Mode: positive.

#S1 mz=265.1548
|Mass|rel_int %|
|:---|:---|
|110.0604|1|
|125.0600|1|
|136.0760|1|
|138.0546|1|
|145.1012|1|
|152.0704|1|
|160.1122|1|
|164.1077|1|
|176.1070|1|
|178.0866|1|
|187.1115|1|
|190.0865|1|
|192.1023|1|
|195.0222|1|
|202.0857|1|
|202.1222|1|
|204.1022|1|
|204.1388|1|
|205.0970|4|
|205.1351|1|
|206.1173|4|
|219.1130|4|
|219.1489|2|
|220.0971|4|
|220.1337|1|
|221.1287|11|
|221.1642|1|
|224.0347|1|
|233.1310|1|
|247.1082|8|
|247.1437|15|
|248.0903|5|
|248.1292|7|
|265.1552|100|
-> Ion formula C14H21N2O3+; adduct and structure open. It comes off at 155 s.
Fragment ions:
  265.1552 C14H21N2O3+ (precursor)
  248.1292 C14H18NO3+ (NH3 lost)
  247.1437 C14H19N2O2+ (H2O lost)
  221.1642 C13H21N2O+ (CO2 lost)
  221.1287 C12H17N2O2+ (C2H4O lost)
  220.1337 C13H18NO2+ (CH3NO lost)
  220.0971 C12H14NO3+ (C2H7N lost)
  219.1489 C13H19N2O+ (CH2O2 lost)
  219.1130 C12H15N2O2+ (C2H6O lost)
  206.1173 C12H16NO2+ (C2H5NO lost)
  205.0970 C11H13N2O2+ (C3H8O lost)
  204.1388 C13H18NO+ (CH3NO2 lost)
  204.1022 C12H14NO2+ (C2H7NO lost)
  202.1222 C13H16NO+ (CH5NO2 lost)
  202.0857 C12H12NO2+ (C2H9NO lost)
  192.1023 C11H14NO2+ (C3H7NO lost)
  190.0865 C11H12NO2+ (C3H9NO lost)
  187.1115 C13H15O+ (CH6N2O2 lost)
  178.0866 C10H12NO2+ (C4H9NO lost)
  176.1070 C11H14NO+ (C3H7NO2 lost)
  164.1077 C10H14NO+
  160.1122 C11H14N+
  152.0704 C8H10NO2+
  145.1012 C11H13+
  138.0546 C7H8NO2+
  136.0760 C8H10NO+
  125.0600 C7H9O2+
  110.0604 C6H8NO+

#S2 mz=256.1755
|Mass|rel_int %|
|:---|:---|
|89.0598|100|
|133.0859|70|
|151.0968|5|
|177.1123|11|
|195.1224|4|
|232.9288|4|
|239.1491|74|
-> pentaethylene glycol, OCCOCCOCCOCCOCCO; C10H22O6, [M+NH4]+. No standard was run. It comes off at 145 s.
Ranked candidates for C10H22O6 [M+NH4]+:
  pentaethylene glycol, OCCOCCOCCOCCOCCO 91%
  not listed 9%
Fragment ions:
  239.1491 C10H23O6+ (NH3 lost)
  177.1123 C8H17O4+ (piece *CCOCCOCCOCCO)
  151.0968 C6H15O4+ (piece *OCCOCCOCCO)
  133.0859 C6H13O3+ (piece *CCOCCOCCO)
  89.0598 C4H9O2+ (piece *CCOCCO)

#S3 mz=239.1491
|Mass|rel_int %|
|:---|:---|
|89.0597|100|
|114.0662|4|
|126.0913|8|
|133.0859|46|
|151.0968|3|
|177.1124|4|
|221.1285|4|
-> Ion formula C10H23O6+; adduct and structure open. Likely class: Organooxygen compounds. May be an in-source fragment. It comes off at 146 s.
Fragment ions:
  177.1124 C8H17O4+ (C2H6O2 lost)
  133.0859 C6H13O3+
  89.0597 C4H9O2+

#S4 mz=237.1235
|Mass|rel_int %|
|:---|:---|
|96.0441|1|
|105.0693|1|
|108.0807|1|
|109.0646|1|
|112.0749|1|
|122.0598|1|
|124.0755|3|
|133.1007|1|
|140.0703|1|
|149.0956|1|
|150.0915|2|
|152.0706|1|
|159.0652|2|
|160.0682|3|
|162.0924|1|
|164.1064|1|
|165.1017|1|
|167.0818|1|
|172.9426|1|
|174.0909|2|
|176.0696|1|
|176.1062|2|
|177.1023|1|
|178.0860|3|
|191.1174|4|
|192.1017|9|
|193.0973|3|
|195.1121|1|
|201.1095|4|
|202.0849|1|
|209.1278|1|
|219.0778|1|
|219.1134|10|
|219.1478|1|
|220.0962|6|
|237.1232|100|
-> Ion formula C12H17N2O3+; adduct and structure open. It comes off at 137 s.
Fragment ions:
  237.1232 C12H17N2O3+ (precursor)
  220.0962 C12H14NO3+ (NH3 lost)
  219.1134 C12H15N2O2+ (H2O lost)
  209.1278 C11H17N2O2+ (CO lost)
  195.1121 C10H15N2O2+ (C2H2O lost)
  193.0973 C10H13N2O2+ (C2H4O lost)
  192.1017 C11H14NO2+ (CH3NO lost)
  191.1174 C11H15N2O+ (CH2O2 lost)
  178.0860 C10H12NO2+ (C2H5NO lost)
  177.1023 C10H13N2O+ (C2H4O2 lost)
  176.1062 C11H14NO+ (CH3NO2 lost)
  176.0696 C10H10NO2+ (C2H7NO lost)
  174.0909 C11H12NO+ (CH5NO2 lost)
  167.0818 C8H11N2O2+ (C4H6O lost)
  165.1017 C9H13N2O+ (C3H4O2 lost)
  164.1064 C10H14NO+ (C2H3NO2 lost)
  152.0706 C8H10NO2+ (C4H7NO lost)
  150.0915 C9H12NO+ (C3H5NO2 lost)
  149.0956 C10H13O+ (C2H4N2O2 lost)
  140.0703 C7H10NO2+ (C5H7NO lost)
  133.1007 C10H13+
  124.0755 C7H10NO+
  122.0598 C7H8NO+
  112.0749 C6H10NO+
  109.0646 C7H9O+
  108.0807 C7H10N+
  105.0693 C8H9+
  96.0441 C5H6NO+

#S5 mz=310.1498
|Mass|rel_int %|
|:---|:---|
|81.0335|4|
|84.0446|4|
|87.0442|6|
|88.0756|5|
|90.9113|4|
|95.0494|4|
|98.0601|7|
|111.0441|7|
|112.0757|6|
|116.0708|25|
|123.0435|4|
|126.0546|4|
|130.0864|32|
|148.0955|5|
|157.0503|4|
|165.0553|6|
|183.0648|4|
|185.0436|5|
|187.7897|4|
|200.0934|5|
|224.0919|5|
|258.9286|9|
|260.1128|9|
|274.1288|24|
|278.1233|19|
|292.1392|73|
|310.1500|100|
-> Ion C12H24NO8+, likely [M+H]+ of C12H23NO8; structure open. It comes off at 51 s.
Fragment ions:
  310.1500 C12H24NO8+ (precursor)
  292.1392 C12H22NO7+ (H2O lost)
  278.1233 C11H20NO7+ (CH4O lost)
  274.1288 C12H20NO6+ (2 H2O lost)
  260.1128 C11H18NO6+ (CH6O2 lost)
  224.0919 C11H14NO4+ (CH10O4 lost)
  183.0648 C9H11O4+
  165.0553 C9H9O3+
  157.0503 C7H9O4+
  130.0864 C6H12NO2+
  126.0546 C6H8NO2+
  123.0435 C7H7O2+
  116.0708 C5H10NO2+
  112.0757 C6H10NO+
  111.0441 C6H7O2+
  98.0601 C5H8NO+
  95.0494 C6H7O+
  88.0756 C4H10NO+
  87.0442 C4H7O2+
  84.0446 C4H6NO+
  81.0335 C5H5O+

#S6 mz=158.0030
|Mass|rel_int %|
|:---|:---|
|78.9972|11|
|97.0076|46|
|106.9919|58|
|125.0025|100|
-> Not annotated. It comes off at 88 s.

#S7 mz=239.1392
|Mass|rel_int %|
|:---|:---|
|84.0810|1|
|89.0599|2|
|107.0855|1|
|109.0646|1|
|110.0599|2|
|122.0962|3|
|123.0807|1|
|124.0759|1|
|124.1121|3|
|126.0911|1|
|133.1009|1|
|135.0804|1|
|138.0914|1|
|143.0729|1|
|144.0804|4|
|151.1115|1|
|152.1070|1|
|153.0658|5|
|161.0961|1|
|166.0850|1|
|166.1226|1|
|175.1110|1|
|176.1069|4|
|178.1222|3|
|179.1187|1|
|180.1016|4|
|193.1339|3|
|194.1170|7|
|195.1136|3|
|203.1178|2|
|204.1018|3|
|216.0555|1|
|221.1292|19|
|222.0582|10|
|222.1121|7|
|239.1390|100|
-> Ion formula C12H19N2O3+; adduct and structure open. It comes off at 167 s.
Fragment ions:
  239.1390 C12H19N2O3+ (precursor)
  222.1121 C12H16NO3+ (NH3 lost)
  221.1292 C12H17N2O2+ (H2O lost)
  204.1018 C12H14NO2+ (H2O + NH3 lost)
  203.1178 C12H15N2O+ (2 H2O lost)
  195.1136 C10H15N2O2+ (C2H4O lost)
  194.1170 C11H16NO2+ (CH3NO lost)
  193.1339 C11H17N2O+ (CH2O2 lost)
  180.1016 C10H14NO2+ (C2H5NO lost)
  179.1187 C10H15N2O+ (C2H4O2 lost)
  178.1222 C11H16NO+ (CH3NO2 lost)
  176.1069 C11H14NO+ (CH5NO2 lost)
  166.1226 C10H16NO+ (C2H3NO2 lost)
  161.0961 C11H13O+ (CH6N2O2 lost)
  153.0658 C7H9N2O2+ (C5H10O lost)
  152.1070 C9H14NO+ (C3H5NO2 lost)
  151.1115 C10H15O+ (C2H4N2O2 lost)
  144.0804 C10H10N+ (C2H9NO3 lost)
  138.0914 C8H12NO+
  133.1009 C10H13+
  126.0911 C7H12NO+
  124.1121 C8H14N+
  124.0759 C7H10NO+
  122.0962 C8H12N+
  110.0599 C6H8NO+
  109.0646 C7H9O+
  107.0855 C8H11+
  84.0810 C5H10N+

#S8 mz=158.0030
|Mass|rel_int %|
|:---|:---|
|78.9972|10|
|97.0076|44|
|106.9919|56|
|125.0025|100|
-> No confident match or formula. It comes off at 73 s.

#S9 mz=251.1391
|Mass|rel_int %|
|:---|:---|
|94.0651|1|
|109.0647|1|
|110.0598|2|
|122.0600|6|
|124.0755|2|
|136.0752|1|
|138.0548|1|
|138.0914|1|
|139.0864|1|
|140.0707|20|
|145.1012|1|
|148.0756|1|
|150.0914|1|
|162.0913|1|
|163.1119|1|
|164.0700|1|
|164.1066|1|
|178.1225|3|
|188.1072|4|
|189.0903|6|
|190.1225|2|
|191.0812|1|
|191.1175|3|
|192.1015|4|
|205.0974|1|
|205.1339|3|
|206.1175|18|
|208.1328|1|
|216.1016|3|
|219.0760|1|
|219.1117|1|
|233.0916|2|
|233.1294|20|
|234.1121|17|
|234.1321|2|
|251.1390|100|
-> Ion C13H19N2O3+, likely [M+H]+ of C13H18N2O3; structure open. It comes off at 168 s.
Fragment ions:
  251.1390 C13H19N2O3+ (precursor)
  234.1121 C13H16NO3+ (NH3 lost)
  233.1294 C13H17N2O2+ (H2O lost)
  216.1016 C13H14NO2+ (H2O + NH3 lost)
  208.1328 C12H18NO2+ (HNCO lost)
  206.1175 C12H16NO2+ (CH3NO lost)
  205.1339 C12H17N2O+ (CH2O2 lost)
  192.1015 C11H14NO2+ (C2H5NO lost)
  191.1175 C11H15N2O+ (C2H4O2 lost)
  191.0812 C10H11N2O2+ (C3H8O lost)
  190.1225 C12H16NO+ (CH3NO2 lost)
  189.0903 C12H13O2+ (CH6N2O lost)
  188.1072 C12H14NO+ (CH5NO2 lost)
  178.1225 C11H16NO+ (C2H3NO2 lost)
  164.1066 C10H14NO+ (C3H5NO2 lost)
  163.1119 C11H15O+ (C2H4N2O2 lost)
  162.0913 C10H12NO+ (C3H7NO2 lost)
  150.0914 C9H12NO+
  145.1012 C11H13+
  140.0707 C7H10NO2+
  139.0864 C7H11N2O+
  138.0914 C8H12NO+
  138.0548 C7H8NO2+
  136.0752 C8H10NO+
  124.0755 C7H10NO+
  122.0600 C7H8NO+
  110.0598 C6H8NO+
  109.0647 C7H9O+
  94.0651 C6H8N+

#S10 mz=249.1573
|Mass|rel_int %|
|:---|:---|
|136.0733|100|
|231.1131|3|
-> Ion formula C12H22N2NaO2+; adduct and structure open. It comes off at 156 s.
Fragment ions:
  136.0733 C6H11NNaO+

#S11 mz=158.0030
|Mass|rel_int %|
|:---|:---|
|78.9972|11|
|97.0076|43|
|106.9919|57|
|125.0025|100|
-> Unassigned. It comes off at 57 s.

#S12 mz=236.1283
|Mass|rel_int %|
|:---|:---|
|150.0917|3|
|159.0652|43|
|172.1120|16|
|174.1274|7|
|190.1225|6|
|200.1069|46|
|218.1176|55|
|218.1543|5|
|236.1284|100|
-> Ion formula C13H18NO3+; adduct and structure open. It comes off at 141 s.
Fragment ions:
  236.1284 C13H18NO3+ (precursor)
  218.1176 C13H16NO2+ (H2O lost)
  200.1069 C13H14NO+ (2 H2O lost)
  190.1225 C12H16NO+ (CH2O2 lost)
  174.1274 C12H16N+ (CH2O3 lost)
  172.1120 C12H14N+ (CH2O2 + H2O lost)
  150.0917 C9H12NO+ (C4H6O2 lost)

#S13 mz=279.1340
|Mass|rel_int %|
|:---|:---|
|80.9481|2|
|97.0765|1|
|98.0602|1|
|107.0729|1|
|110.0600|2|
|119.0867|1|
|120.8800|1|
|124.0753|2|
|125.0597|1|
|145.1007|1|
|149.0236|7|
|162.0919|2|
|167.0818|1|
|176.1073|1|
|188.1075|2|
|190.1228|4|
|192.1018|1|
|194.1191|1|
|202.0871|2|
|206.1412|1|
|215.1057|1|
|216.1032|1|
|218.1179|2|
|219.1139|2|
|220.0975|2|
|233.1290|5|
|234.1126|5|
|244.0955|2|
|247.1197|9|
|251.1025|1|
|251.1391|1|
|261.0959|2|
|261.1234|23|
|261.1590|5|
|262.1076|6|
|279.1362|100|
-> Not annotated. It comes off at 139 s.

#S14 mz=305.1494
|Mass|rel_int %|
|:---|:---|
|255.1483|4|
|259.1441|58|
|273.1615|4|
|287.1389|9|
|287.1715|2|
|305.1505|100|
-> Ion formula C16H21N2O4+; adduct and structure open. It comes off at 157 s.
Ranked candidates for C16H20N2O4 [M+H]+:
  O=C1CC2OCC=C3CN4CCC5(C(=O)O)C(N1)C2C3CC45 6%
  CCC1=C(C=C2NC(=O)C(CCC(=O)O)=C2C)NC(=O)C1C 5%
  CCC1C(=O)NC(C=C2NC(=O)C(CCC(=O)O)=C2C)=C1C 4%
  not listed 85%
Fragment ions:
  305.1505 C16H21N2O4+ (precursor)
  287.1389 C16H19N2O3+ (H2O lost)
  259.1441 C15H19N2O2+ (CH2O2 lost)

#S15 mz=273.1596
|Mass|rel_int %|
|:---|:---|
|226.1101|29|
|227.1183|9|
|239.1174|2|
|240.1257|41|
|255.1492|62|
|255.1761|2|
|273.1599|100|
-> Ion C16H21N2O2+, likely [M+H]+ of C16H20N2O2; structure open. It comes off at 160 s.
Fragment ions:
  273.1599 C16H21N2O2+ (precursor)
  255.1492 C16H19N2O+ (H2O lost)
  240.1257 C15H16N2O+•
  227.1183 C14H15N2O+ (C2H6O lost)
  226.1101 C14H14N2O+•

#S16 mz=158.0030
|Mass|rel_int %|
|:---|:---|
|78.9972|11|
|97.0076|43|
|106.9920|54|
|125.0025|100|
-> No annotation. It comes off at 63 s.

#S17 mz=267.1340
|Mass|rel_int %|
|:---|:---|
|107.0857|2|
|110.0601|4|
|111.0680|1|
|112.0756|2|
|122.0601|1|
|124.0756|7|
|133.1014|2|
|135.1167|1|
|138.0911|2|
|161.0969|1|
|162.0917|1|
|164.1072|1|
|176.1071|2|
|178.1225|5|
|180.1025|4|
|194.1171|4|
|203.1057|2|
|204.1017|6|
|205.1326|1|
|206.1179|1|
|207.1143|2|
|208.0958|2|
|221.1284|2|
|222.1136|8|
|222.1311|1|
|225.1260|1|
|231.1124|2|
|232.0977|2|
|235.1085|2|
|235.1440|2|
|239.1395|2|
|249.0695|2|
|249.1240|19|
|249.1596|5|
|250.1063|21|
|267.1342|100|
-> Ion formula C13H19N2O4+; adduct and structure open. It comes off at 163 s.
Fragment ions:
  267.1342 C13H19N2O4+ (precursor)
  250.1063 C13H16NO4+ (NH3 lost)
  249.1240 C13H17N2O3+ (H2O lost)
  239.1395 C12H19N2O3+ (CO lost)
  235.1085 C12H15N2O3+ (CH4O lost)
  232.0977 C13H14NO3+ (H2O + NH3 lost)
  231.1124 C13H15N2O2+ (2 H2O lost)
  221.1284 C12H17N2O2+ (CH2O2 lost)
  206.1179 C12H16NO2+ (CH3NO2 lost)
  205.1326 C12H17N2O+ (CH2O3 lost)
  204.1017 C12H14NO2+ (CH5NO2 lost)
  194.1171 C11H16NO2+ (C2H3NO2 lost)
  180.1025 C10H14NO2+ (C3H5NO2 lost)
  178.1225 C11H16NO+ (C2H3NO3 lost)
  176.1071 C11H14NO+ (C2H5NO3 lost)
  164.1072 C10H14NO+
  162.0917 C10H12NO+
  161.0969 C11H13O+
  138.0911 C8H12NO+
  135.1167 C10H15+
  133.1014 C10H13+
  124.0756 C7H10NO+
  122.0601 C7H8NO+
  112.0756 C6H10NO+
  110.0601 C6H8NO+
  107.0857 C8H11+

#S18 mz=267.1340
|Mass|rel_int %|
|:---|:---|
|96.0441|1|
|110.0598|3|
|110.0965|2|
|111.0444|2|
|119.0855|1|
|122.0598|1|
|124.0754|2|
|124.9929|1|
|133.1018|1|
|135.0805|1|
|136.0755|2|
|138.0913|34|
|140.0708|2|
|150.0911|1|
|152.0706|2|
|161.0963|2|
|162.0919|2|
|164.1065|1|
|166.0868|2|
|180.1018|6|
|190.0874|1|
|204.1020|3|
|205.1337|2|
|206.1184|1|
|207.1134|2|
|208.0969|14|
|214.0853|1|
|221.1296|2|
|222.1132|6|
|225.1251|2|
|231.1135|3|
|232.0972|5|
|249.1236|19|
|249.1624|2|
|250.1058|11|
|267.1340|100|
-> Ion formula C13H19N2O4+; adduct and structure open. It comes off at 142 s.
Fragment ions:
  267.1340 C13H19N2O4+ (precursor)
  249.1236 C13H17N2O3+ (H2O lost)
  232.0972 C13H14NO3+ (H2O + NH3 lost)
  231.1135 C13H15N2O2+ (2 H2O lost)
  222.1132 C12H16NO3+ (CH3NO lost)
  208.0969 C11H14NO3+ (C2H5NO lost)
  207.1134 C11H15N2O2+ (C2H4O2 lost)
  206.1184 C12H16NO2+ (CH3NO2 lost)
  205.1337 C12H17N2O+ (CH2O3 lost)
  204.1020 C12H14NO2+ (CH5NO2 lost)
  180.1018 C10H14NO2+ (C3H5NO2 lost)
  166.0868 C9H12NO2+
  164.1065 C10H14NO+
  162.0919 C10H12NO+
  161.0963 C11H13O+
  152.0706 C8H10NO2+
  140.0708 C7H10NO2+
  138.0913 C8H12NO+
  136.0755 C8H10NO+
  135.0805 C9H11O+
  133.1018 C10H13+
  124.0754 C7H10NO+
  111.0444 C6H7O2+
  110.0965 C7H12N+
  110.0598 C6H8NO+

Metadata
Source given for the study: environmental samples
MS platform: Q Exactive
Material: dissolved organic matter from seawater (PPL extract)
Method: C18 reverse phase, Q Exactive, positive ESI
Extract: solid phase extraction (PPL), methanol
Data set: Lab ETNP 2017 and 2018
